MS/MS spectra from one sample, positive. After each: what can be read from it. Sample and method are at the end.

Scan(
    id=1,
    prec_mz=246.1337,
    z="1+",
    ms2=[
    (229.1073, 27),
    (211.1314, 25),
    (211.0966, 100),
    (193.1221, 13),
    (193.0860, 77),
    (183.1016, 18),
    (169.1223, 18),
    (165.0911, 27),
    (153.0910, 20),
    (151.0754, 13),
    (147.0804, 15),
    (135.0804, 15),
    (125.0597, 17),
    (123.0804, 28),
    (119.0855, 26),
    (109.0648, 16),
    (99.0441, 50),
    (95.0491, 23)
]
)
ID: Ion formula C11H20NO5+; adduct and structure open. tR 3.5 min.
Peak assignments: 95.0491: C6H7O+; 99.0441: C5H7O2+; 109.0648: C7H9O+; 119.0855: C9H11+; 125.0597: C7H9O2+; 147.0804: C10H11O+ (CH9NO4 lost); 151.0754: C9H11O2+ (C2H9NO3 lost); 153.0910: C9H13O2+ (C2H7NO3 lost); 165.0911: C10H13O2+ (CH7NO3 lost); 169.1223: C10H17O2+ (CH3NO3 lost); 183.1016: C10H15O3+ (CH5NO2 lost); 193.0860: C11H13O3+ (2 H2O + NH3 lost); 211.0966: C11H15O4+ (H2O + NH3 lost); 229.1073: C11H17O5+ (NH3 lost)

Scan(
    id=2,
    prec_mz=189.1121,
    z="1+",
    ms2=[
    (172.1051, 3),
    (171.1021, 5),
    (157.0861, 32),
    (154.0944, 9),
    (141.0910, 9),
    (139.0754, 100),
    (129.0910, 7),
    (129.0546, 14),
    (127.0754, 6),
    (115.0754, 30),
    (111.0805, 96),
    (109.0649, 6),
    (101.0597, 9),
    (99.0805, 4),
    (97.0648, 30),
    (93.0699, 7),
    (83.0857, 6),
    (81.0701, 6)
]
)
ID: C9H17O4+; most likely C9H16O4 as [M+H]+. No structure assigned. tR 3.5 min.
Peak assignments: 81.0701: C6H9+; 83.0857: C6H11+; 93.0699: C7H9+ (C2H8O4 lost); 97.0648: C6H9O+ (C3H8O3 lost); 101.0597: C5H9O2+ (C4H8O2 lost); 109.0649: C7H9O+ (C2H8O3 lost); 111.0805: C7H11O+ (C2H6O3 lost); 115.0754: C6H11O2+ (C3H6O2 lost); 127.0754: C7H11O2+ (C2H6O2 lost); 129.0546: C6H9O3+ (C3H8O lost); 129.0910: C7H13O2+ (C2H4O2 lost); 139.0754: C8H11O2+ (CH6O2 lost); 141.0910: C8H13O2+ (CH4O2 lost); 157.0861: C8H13O3+ (CH4O lost); 171.1021: C9H15O3+ (H2O lost)

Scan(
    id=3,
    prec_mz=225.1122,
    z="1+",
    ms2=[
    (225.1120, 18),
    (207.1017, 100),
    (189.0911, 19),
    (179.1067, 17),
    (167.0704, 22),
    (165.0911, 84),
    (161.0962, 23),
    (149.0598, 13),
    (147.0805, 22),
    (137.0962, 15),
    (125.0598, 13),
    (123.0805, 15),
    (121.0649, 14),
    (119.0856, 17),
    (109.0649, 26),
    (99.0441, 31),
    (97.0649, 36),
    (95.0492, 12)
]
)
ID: Ion formula C12H17O4+; adduct and structure open. tR 3.5 min.
Peak assignments: 95.0492: C6H7O+; 97.0649: C6H9O+; 99.0441: C5H7O2+; 109.0649: C7H9O+; 119.0856: C9H11+; 121.0649: C8H9O+; 125.0598: C7H9O2+; 137.0962: C9H13O+ (C3H4O3 lost); 147.0805: C10H11O+ (C2H6O3 lost); 149.0598: C9H9O2+ (C3H8O2 lost); 161.0962: C11H13O+ (CH2O2 + H2O lost); 165.0911: C10H13O2+ (C2H4O2 lost); 167.0704: C9H11O3+ (C3H6O lost); 179.1067: C11H15O2+ (CH2O2 lost); 189.0911: C12H13O2+ (2 H2O lost); 207.1017: C12H15O3+ (H2O lost); 225.1120: C12H17O4+ precursor

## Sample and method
Source given for the study: environmental samples
MS platform: Q Exactive
Study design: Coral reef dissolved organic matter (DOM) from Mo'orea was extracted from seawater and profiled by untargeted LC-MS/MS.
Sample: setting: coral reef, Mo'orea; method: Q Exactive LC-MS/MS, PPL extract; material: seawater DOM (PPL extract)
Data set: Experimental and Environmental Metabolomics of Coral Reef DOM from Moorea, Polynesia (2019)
